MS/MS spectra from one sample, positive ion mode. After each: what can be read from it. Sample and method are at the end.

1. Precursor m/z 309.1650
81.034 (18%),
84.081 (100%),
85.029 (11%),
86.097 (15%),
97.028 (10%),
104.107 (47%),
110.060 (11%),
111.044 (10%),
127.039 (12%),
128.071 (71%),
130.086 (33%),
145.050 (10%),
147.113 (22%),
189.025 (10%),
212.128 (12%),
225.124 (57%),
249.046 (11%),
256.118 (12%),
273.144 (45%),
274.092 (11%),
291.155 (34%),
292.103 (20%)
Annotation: [M+H]+ of C12H24N2O7. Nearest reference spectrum fructosyl-lysine, NC(CCCCNCC(=O)C(O)C(O)C(O)CO)C(=O)O; the fit is partial, so an isomer is as likely. (Organic acids and derivatives / Carboxylic acids and derivatives). Retention time: 16 s.
Annotated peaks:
81.034: C5H5O+
84.081: C5H10N+
85.029: C4H5O2+
86.097: C5H12N+
110.060: C6H8NO+
111.044: C6H7O2+
128.071: C6H10NO2+
130.086: C6H12NO2+
147.113: C6H15N2O2+
212.128: C11H18NO3+ loss of CH7NO4
225.124: C11H17N2O3+ loss of CH8O4
256.118: C12H18NO5+ loss of 2 H2O + NH3
273.144: C12H21N2O5+ loss of 2 H2O
291.155: C12H23N2O6+ loss of H2O

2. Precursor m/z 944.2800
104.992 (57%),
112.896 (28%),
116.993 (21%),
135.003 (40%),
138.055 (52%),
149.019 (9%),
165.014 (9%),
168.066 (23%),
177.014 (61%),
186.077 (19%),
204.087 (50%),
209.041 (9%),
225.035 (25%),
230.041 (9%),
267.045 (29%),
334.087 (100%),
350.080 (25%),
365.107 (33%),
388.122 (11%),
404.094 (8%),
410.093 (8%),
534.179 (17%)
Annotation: No confident match or formula. Retention time: 17 s.

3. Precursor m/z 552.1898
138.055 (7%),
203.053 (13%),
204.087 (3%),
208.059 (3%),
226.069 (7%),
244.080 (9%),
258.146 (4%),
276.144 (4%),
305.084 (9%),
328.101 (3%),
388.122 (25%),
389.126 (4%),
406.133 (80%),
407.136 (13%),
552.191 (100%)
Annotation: C20H35NO15, seen as [M+Na]+. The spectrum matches Glycan H-Trisaccharide, CC(=O)NC1C(O)OC(CO)C(OC2OC(CO)C(O)C(O)C2OC2OC(C)C(O)C(O)C2O)C1O (MSI level 2). The spectrum does not separate it from Glycan Le-X Trisaccharide (CC(=O)NC1C(O)OC(CO)C(OC2OC(CO)C(O)C(O)C2O)C1OC1OC(C)C(O)C(O)C1O). Class: Organic oxygen compounds > Organooxygen compounds. Retention time: 17 s.
Annotated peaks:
203.053: C6H12NaO6+
226.069: C8H13NNaO5+
244.080: C8H15NNaO6+
305.084: C10H18NaO9+
388.122: C14H23NNaO10+
406.133: C14H25NNaO11+
552.191: C20H35NNaO15+ (precursor)

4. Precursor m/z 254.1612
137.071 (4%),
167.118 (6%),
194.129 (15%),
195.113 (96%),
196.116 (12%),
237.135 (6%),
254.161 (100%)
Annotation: Composition C11H20N5O2+; not identified further. Retention time: 17 s.
Annotated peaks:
137.071: C7H9N2O+
167.118: C9H15N2O+ loss of C2H5N3O
194.129: C10H16N3O+ loss of CH4N2O
195.113: C10H15N2O2+ loss of CH5N3
237.135: C11H17N4O2+ loss of NH3
254.161: C11H20N5O2+ (precursor)

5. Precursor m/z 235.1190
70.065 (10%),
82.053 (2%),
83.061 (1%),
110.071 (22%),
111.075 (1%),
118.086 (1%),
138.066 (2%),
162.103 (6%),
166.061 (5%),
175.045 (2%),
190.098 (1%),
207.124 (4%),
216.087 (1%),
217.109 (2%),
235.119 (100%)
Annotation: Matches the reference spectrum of Cyclo(his-pro). Formula C11H14N4O2, ion [M+H]+, structure O=C1NC(Cc2cnc[nH]2)C(=O)N2CCCC12. Retention time: 17 s.
Annotated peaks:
70.065: C4H8N+
110.071: C5H8N3+
138.066: C6H8N3O+ loss of C5H7NO
162.103: C9H12N3+ loss of C2H3NO2
166.061: C7H8N3O2+ loss of C4H7N
190.098: C10H12N3O+ loss of CH3NO
207.124: C10H15N4O+ loss of CO
217.109: C11H13N4O+ loss of H2O
235.119: C11H15N4O2+ (precursor)

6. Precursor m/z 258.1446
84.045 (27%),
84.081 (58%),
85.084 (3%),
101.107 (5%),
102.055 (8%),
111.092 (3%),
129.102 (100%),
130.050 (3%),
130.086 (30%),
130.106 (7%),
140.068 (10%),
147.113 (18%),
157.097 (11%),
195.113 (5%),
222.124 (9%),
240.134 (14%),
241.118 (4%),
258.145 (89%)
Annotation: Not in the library, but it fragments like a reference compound (NC(CCCCNC(=O)CCC(N)C(=O)O)C(=O)O) offset by -18.0106 = -H2O. That gives C11H20N3O4+. Most simply water lost: an anhydro form, or an in-source dehydration ion of the same compound, position undetermined. Treat the relationship as a lead only. Retention time: 18 s.
Annotated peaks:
84.045: C4H6NO+
84.081: C5H10N+
101.107: C5H13N2+
102.055: C4H8NO2+
111.092: C6H11N2+
129.102: C6H13N2O+
130.050: C5H8NO3+
130.086: C6H12NO2+
147.113: C6H15N2O2+
195.113: C10H15N2O2+ loss of CH5NO2
240.134: C11H18N3O3+ loss of H2O
241.118: C11H17N2O4+ loss of NH3
258.145: C11H20N3O4+ (precursor)

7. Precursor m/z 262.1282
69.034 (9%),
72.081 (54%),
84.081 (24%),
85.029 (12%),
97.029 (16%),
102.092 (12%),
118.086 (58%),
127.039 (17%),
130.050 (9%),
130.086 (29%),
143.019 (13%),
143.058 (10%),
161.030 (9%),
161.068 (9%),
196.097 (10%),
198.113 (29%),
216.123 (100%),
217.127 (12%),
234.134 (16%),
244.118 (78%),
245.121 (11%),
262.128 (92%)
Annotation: Composition C11H20NO6+; not identified further. Likely class: Carboxylic acids and derivatives. Retention time: 18 s.
Annotated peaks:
69.034: C4H5O+
72.081: C4H10N+
84.081: C5H10N+
85.029: C4H5O2+
97.029: C5H5O2+
102.092: C5H12NO+
118.086: C5H12NO2+
127.039: C6H7O3+
130.050: C5H8NO3+
130.086: C6H12NO2+
196.097: C10H14NO3+ loss of CH6O3
198.113: C10H16NO3+ loss of CH2O2 + H2O
216.123: C10H18NO4+ loss of CH2O2
234.134: C10H20NO5+ loss of CO
244.118: C11H18NO5+ loss of H2O
262.128: C11H20NO6+ (precursor)

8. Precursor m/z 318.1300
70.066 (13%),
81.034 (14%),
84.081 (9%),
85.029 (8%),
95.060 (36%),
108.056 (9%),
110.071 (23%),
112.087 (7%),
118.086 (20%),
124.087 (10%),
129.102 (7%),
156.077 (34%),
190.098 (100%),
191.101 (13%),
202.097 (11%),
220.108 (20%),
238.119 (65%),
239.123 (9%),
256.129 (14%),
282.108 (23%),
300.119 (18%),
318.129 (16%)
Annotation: Likely formula C12H19N3O7 ([M+H]+, ion C12H20N3O7+). Likely class: Carboxylic acids and derivatives. Retention time: 20 s.
Chance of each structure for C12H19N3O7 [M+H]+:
0.20 <small>D</small>-Fructose-<small>L</small>-histidine, O=C(O)C(Cc1cnc[nH]1)NCC(=O)C(O)C(O)C(O)CO
0.12 N-(1-Deoxy-1-fructosyl)histidine, O=C(O)C(Cc1c[nH]cn1)NCC1(O)OC(CO)C(O)C1O
0.05 O=C(O)C(Cc1cnc[nH]1)NCC1(O)OCC(O)C(O)C1O
0.63 not listed
Annotated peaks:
70.066: C4H8N+
81.034: C5H5O+
84.081: C5H10N+
85.029: C4H5O2+
95.060: C5H7N2+
108.056: C5H6N3+
110.071: C5H8N3+
112.087: C5H10N3+
118.086: C5H12NO2+
124.087: C6H10N3+
129.102: C6H13N2O+
156.077: C6H10N3O2+
190.098: C10H12N3O+
202.097: C11H12N3O+
220.108: C11H14N3O2+ loss of CH6O5
238.119: C11H16N3O3+ loss of CH4O4
256.129: C11H18N3O4+ loss of CH2O3
282.108: C12H16N3O5+ loss of 2 H2O
300.119: C12H18N3O6+ loss of H2O
318.129: C12H20N3O7+ (precursor)

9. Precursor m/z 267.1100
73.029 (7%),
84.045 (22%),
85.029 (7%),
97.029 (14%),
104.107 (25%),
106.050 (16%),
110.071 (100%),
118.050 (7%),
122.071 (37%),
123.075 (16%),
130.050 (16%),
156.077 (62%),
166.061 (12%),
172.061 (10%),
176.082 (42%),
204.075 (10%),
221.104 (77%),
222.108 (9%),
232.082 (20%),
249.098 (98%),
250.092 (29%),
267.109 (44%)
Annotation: Composition C11H15N4O4+; not identified further. Retention time: 20 s.
Chance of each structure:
0.06 O=C1CCC(C(=O)NC(Cc2cnc[nH]2)C(=O)O)N1 as [M+H]+
0.06 Glutamylhistidine, NC(CCC(=O)O)C(=O)NC(Cc1c[nH]cn1)C(=O)O as [M+H-H2O]+
0.88 not listed
Annotated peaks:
73.029: C3H5O2+
84.045: C4H6NO+
85.029: C4H5O2+
97.029: C5H5O2+
106.050: C3H8NO3+
110.071: C5H8N3+
118.050: C4H8NO3+
122.071: C6H8N3+
130.050: C5H8NO3+
156.077: C6H10N3O2+
166.061: C7H8N3O2+
172.061: C7H10NO4+ loss of C4H5N3
176.082: C9H10N3O+ loss of C2H5NO3
221.104: C10H13N4O2+ loss of CH2O2
249.098: C11H13N4O3+ loss of H2O
267.109: C11H15N4O4+ (precursor)

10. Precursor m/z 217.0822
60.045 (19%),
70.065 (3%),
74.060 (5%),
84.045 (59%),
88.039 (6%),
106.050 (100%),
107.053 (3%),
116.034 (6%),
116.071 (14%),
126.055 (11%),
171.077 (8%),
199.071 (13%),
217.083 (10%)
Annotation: Likely formula C8H12N2O5 ([M+H]+, ion C8H13N2O5+). Likely class: Carboxylic acids and derivatives. Retention time: 21 s.
Chance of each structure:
0.43 O=C1CCC(C(=O)NC(CO)C(=O)O)N1 as [M+H]+
0.07 H-glu-ser-oh, NC(CCC(=O)O)C(=O)NC(CO)C(=O)O as [M+H-H2O]+
0.50 not listed
Annotated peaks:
60.045: C2H6NO+
74.060: C3H8NO+
84.045: C4H6NO+
88.039: C3H6NO2+
106.050: C3H8NO3+
116.034: C4H6NO3+
116.071: C5H10NO2+
126.055: C6H8NO2+ loss of C2H5NO3
171.077: C7H11N2O3+ loss of CH2O2
199.071: C8H11N2O4+ loss of H2O
217.083: C8H13N2O5+ (precursor)

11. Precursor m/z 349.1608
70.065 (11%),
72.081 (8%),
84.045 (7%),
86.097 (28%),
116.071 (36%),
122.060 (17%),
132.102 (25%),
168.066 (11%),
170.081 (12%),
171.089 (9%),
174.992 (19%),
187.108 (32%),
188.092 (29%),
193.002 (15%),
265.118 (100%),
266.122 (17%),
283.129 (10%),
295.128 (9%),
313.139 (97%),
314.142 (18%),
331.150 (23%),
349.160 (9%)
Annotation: Likely formula C14H24N2O8 ([M+H]+, ion C14H25N2O8+). Likely class: Carboxylic acids and derivatives. Retention time: 23 s.
Annotated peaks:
70.065: C4H8N+
72.081: C4H10N+
84.045: C4H6NO+
86.097: C5H12N+
116.071: C5H10NO2+
122.060: C7H8NO+
132.102: C6H14NO2+
168.066: C8H10NO3+
170.081: C8H12NO3+
187.108: C8H15N2O3+
188.092: C8H14NO4+
265.118: C13H17N2O4+ loss of CH8O4
283.129: C13H19N2O5+ loss of CH6O3
295.128: C14H19N2O5+ loss of 3 H2O
313.139: C14H21N2O6+ loss of 2 H2O
331.150: C14H23N2O7+ loss of H2O
349.160: C14H25N2O8+ (precursor)

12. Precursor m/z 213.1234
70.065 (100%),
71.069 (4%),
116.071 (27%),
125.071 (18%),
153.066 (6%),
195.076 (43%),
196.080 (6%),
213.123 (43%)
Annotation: Likely formula C10H16N2O3 ([M+H]+, ion C10H17N2O3+). Likely class: Carboxylic acids and derivatives. Retention time: 23 s.
Chance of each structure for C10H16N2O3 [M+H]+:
0.22 Pro-Pro, O=C(O)C1CCCN1C(=O)C1CCCN1
0.78 not listed
Annotated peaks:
70.065: C4H8N+
116.071: C5H10NO2+ loss of C5H7NO
125.071: C6H9N2O+ loss of C4H8O2
153.066: C7H9N2O2+ loss of C3H8O
213.123: C10H17N2O3+ (precursor)

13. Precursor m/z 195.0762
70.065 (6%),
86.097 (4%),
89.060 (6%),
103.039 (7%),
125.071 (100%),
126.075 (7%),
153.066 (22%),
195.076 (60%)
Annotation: Composition C9H11N2O3+; not identified further. Retention time: 24 s.
Chance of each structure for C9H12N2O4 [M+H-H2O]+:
0.34 O=C(O)CC1NC(=O)C2CCCN2C1=O
0.66 not listed
Annotated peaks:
70.065: C4H8N+
103.039: C4H7O3+ loss of C5H4N2
125.071: C6H9N2O+ loss of C3H2O2
153.066: C7H9N2O2+ loss of C2H2O
195.076: C9H11N2O3+ (precursor)

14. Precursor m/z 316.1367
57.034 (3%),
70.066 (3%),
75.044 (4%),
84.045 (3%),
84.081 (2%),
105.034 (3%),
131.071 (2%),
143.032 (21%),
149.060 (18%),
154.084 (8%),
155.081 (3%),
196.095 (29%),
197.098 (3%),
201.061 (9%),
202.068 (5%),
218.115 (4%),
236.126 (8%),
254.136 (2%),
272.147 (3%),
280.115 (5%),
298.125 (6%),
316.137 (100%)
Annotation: Likely formula C12H23NO7 ([M+Na]+, ion C12H23NNaO7+). Likely class: Carboxylic acids and derivatives. Retention time: 24 s.
Chance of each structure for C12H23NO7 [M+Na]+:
0.09 CC(C)CC(NC(C=O)C(O)C(O)C(O)CO)C(=O)O
0.08 CCC(C)C(NC(C=O)C(O)C(O)C(O)CO)C(=O)O (in silico)
0.83 not listed
Annotated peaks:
57.034: C3H5O+
70.066: C4H8N+
75.044: C3H7O2+
84.045: C4H6NO+
84.081: C5H10N+
105.034: C7H5O+
131.071: C6H11O3+
143.032: C4H8NaO4+
149.060: C9H9O2+
154.084: C6H13NNaO2+
196.095: C8H15NNaO3+
202.068: C6H13NNaO5+
236.126: C11H19NNaO3+ loss of CH4O4
254.136: C11H21NNaO4+ loss of CH2O3
272.147: C11H23NNaO5+ loss of CO2
298.125: C12H21NNaO6+ loss of H2O
316.137: C12H23NNaO7+ (precursor)

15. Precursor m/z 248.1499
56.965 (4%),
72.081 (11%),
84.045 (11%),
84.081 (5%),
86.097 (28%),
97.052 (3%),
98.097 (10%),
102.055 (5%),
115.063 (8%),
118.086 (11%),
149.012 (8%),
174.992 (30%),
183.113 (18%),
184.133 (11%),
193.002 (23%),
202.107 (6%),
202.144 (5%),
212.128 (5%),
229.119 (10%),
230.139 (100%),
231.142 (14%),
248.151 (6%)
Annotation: Composition C11H22NO5+; not identified further. Retention time: 25 s.
Annotated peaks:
72.081: C4H10N+
84.045: C4H6NO+
84.081: C5H10N+
86.097: C5H12N+
98.097: C6H12N+
102.055: C4H8NO2+
118.086: C5H12NO2+
184.133: C10H18NO2+ loss of CH2O2 + H2O
202.107: C9H16NO4+ loss of C2H6O
202.144: C10H20NO3+ loss of CH2O2
212.128: C11H18NO3+ loss of 2 H2O
230.139: C11H20NO4+ loss of H2O
248.151: C11H22NO5+ (precursor)

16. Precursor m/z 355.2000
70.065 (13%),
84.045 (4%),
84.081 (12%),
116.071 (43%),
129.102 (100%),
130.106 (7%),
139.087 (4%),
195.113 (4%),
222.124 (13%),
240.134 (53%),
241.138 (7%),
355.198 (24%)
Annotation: Likely formula C16H26N4O5 ([M+H]+, ion C16H27N4O5+). Retention time: 26 s.
Chance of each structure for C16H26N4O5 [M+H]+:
0.21 NCCCCC(NC(=O)C1CCC(=O)N1)C(=O)N1CCCC1C(=O)O (in silico)
0.79 not listed
Annotated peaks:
70.065: C4H8N+
84.081: C5H10N+
116.071: C5H10NO2+
129.102: C6H13N2O+
195.113: C10H15N2O2+
222.124: C11H16N3O2+
240.134: C11H18N3O3+
355.198: C16H27N4O5+ (precursor)

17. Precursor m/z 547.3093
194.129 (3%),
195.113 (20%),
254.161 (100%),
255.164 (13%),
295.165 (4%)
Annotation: Unknown. Retention time: 27 s.

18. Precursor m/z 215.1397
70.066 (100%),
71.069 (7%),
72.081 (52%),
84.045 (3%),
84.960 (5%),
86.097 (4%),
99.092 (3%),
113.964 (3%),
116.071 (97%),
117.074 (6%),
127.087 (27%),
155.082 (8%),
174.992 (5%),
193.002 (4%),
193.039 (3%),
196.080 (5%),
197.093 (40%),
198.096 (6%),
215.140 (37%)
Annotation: C10H18N2O3, [M+H]+: Valylproline or an isomer (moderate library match). CC(C)C(N)C(=O)N1CCCC1C(=O)O. Class: Carboxylic acids and derivatives. Retention time: 27 s.
Annotated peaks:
70.066: C4H8N+
72.081: C4H10N+
84.045: C4H6NO+
86.097: C5H12N+
116.071: C5H10NO2+ loss of C5H9NO
127.087: C6H11N2O+ loss of C4H8O2
215.140: C10H19N2O3+ (precursor)

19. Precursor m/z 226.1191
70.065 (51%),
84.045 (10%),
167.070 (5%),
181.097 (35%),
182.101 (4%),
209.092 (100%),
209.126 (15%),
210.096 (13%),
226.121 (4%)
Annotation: Likely formula C10H15N3O3 ([M+H]+, ion C10H16N3O3+). Likely class: Carboxylic acids and derivatives. Retention time: 27 s.
Chance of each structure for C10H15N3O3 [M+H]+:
0.20 NC(=O)CCC1NC(=O)C2CCCN2C1=O (in silico)
0.04 NC(=O)C1CCC(=O)N2CCCC2C(=O)N1
0.03 NC(=O)C1CCCN1C(=O)C1CCC(=O)N1
0.73 not listed
Annotated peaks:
70.065: C4H8N+
84.045: C4H6NO+
167.070: C9H11O3+ loss of CH5N3
181.097: C9H13N2O2+ loss of CH3NO
209.092: C10H13N2O3+ loss of NH3
226.121: C10H16N3O3+ (precursor)

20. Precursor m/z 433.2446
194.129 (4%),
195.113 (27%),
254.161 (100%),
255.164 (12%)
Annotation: No confident match or formula. Retention time: 28 s.

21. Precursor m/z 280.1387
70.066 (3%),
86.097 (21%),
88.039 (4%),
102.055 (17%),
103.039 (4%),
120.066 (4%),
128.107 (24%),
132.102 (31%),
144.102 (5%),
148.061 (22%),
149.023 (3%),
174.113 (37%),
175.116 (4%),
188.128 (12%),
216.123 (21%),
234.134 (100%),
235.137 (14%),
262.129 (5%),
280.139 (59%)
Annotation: Likely formula C11H21NO7 ([M+H]+, ion C11H22NO7+). Likely class: Carboxylic acids and derivatives. Retention time: 29 s.
Annotated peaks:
86.097: C5H12N+
88.039: C3H6NO2+
102.055: C4H8NO2+
128.107: C7H14NO+
132.102: C6H14NO2+
144.102: C7H14NO2+
148.061: C5H10NO4+
174.113: C8H16NO3+
188.128: C9H18NO3+ loss of C2H4O4
216.123: C10H18NO4+ loss of CH2O2 + H2O
234.134: C10H20NO5+ loss of CH2O2
262.129: C11H20NO6+ loss of H2O
280.139: C11H22NO7+ (precursor)

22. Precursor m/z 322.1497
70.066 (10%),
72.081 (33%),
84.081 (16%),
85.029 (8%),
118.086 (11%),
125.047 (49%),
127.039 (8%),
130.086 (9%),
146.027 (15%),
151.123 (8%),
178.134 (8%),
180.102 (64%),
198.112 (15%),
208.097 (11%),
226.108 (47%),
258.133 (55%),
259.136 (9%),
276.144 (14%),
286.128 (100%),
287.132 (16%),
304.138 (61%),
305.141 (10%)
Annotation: Likely formula C13H23NO8 ([M+H]+, ion C13H24NO8+). Likely class: Carboxylic acids and derivatives. Retention time: 29 s.
Annotated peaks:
70.066: C4H8N+
72.081: C4H10N+
84.081: C5H10N+
85.029: C4H5O2+
118.086: C5H12NO2+
125.047: C6H7NO2+•
127.039: C6H7O3+
130.086: C6H12NO2+
180.102: C10H14NO2+
198.112: C10H16NO3+
208.097: C11H14NO3+
226.108: C11H16NO4+ loss of C2H8O4
258.133: C12H20NO5+ loss of CH2O2 + H2O
276.144: C12H22NO6+ loss of CH2O2
286.128: C13H20NO6+ loss of 2 H2O
304.138: C13H22NO7+ loss of H2O

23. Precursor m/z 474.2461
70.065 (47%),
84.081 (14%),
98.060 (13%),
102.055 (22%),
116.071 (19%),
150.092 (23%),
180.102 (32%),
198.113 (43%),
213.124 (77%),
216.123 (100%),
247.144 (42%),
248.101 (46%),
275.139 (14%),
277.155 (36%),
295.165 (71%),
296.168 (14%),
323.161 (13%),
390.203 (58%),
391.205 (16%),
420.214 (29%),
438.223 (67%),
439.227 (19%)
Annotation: Likely formula C21H35N3O9 ([M+H]+, ion C21H36N3O9+). Retention time: 30 s.
Chance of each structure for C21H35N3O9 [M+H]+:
0.21 CC(C)C(NCC(=O)C(O)C(O)C(O)CO)C(=O)N1CCCC1C(=O)N1CCCC1C(=O)O (in silico)
0.79 not listed
Annotated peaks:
70.065: C4H8N+
84.081: C5H10N+
98.060: C5H8NO+
102.055: C4H8NO2+
116.071: C5H10NO2+
150.092: C9H12NO+
180.102: C10H14NO2+
198.113: C10H16NO3+
213.124: C10H17N2O3+
216.123: C10H18NO4+
247.144: C14H19N2O2+
277.155: C15H21N2O3+
295.165: C15H23N2O4+
323.161: C16H23N2O5+
390.203: C20H28N3O5+ loss of CH8O4
420.214: C21H30N3O6+ loss of 3 H2O
438.223: C21H32N3O7+ loss of 2 H2O

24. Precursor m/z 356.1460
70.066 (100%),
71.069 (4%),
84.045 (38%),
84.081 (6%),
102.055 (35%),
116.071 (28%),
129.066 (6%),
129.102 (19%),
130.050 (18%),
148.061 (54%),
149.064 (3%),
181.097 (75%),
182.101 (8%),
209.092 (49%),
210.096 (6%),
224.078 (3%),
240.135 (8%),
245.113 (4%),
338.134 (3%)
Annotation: Likely formula C15H21N3O7 ([M+H]+, ion C15H22N3O7+). Likely class: Polypeptides. Retention time: 32 s.
Chance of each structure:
0.18 O=C(O)CCC(NC(=O)C1CCCN1C(=O)C1CCC(=O)N1)C(=O)O as [M+H]+ (in silico)
0.04 Glu-Pro-Glu, NC(CCC(=O)O)C(=O)N1CCCC1C(=O)NC(CCC(=O)O)C(=O)O as [M+H-H2O]+
0.78 not listed
Annotated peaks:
70.066: C4H8N+
84.045: C4H6NO+
84.081: C5H10N+
102.055: C4H8NO2+
116.071: C5H10NO2+
129.066: C5H9N2O2+
129.102: C6H13N2O+
130.050: C5H8NO3+
148.061: C5H10NO4+
181.097: C9H13N2O2+
209.092: C10H13N2O3+
240.135: C11H18N3O3+

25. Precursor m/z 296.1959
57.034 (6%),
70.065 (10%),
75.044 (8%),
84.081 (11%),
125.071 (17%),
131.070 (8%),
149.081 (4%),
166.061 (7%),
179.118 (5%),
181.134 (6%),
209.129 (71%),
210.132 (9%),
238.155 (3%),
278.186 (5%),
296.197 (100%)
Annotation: Likely formula C15H25N3O3 ([M+H]+, ion C15H26N3O3+). Retention time: 32 s.
Annotated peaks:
57.034: C3H5O+
70.065: C4H8N+
75.044: C3H7O2+
84.081: C5H10N+
125.071: C6H9N2O+
131.070: C6H11O3+
166.061: C7H8N3O2+
179.118: C10H15N2O+
181.134: C10H17N2O+
209.129: C11H17N2O2+ loss of C4H9NO
238.155: C12H20N3O2+ loss of C3H6O
278.186: C15H24N3O2+ loss of H2O
296.197: C15H26N3O3+ (precursor)

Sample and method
Species: Homo sapiens
Acquired on: Q Exactive
Material: feces
Method: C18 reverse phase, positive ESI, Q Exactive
Extract: ethanol-water (9:1)
Time: day 14
